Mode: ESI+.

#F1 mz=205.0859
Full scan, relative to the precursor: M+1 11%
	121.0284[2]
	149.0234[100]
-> The ion is C12H13O3+. May be an in-source fragment. RT = 0.9 min CE 30.
Assigned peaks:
  149.0234 C8H5O3+ loss of C4H8

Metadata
Organism: Homo sapiens
Instrument: Thermo Q Exactive HF hybrid Orbitrap
Study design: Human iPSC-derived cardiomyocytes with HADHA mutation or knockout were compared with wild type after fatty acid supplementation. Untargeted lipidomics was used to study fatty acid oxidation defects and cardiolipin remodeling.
Material: iPSC-derived cardiomyocytes
Treatment: fatty acid supplementation
Genotype: HADHA mutant
Method: reversed phase C18, positive mode
Mass range: lowmz
Time: 6 days
Title: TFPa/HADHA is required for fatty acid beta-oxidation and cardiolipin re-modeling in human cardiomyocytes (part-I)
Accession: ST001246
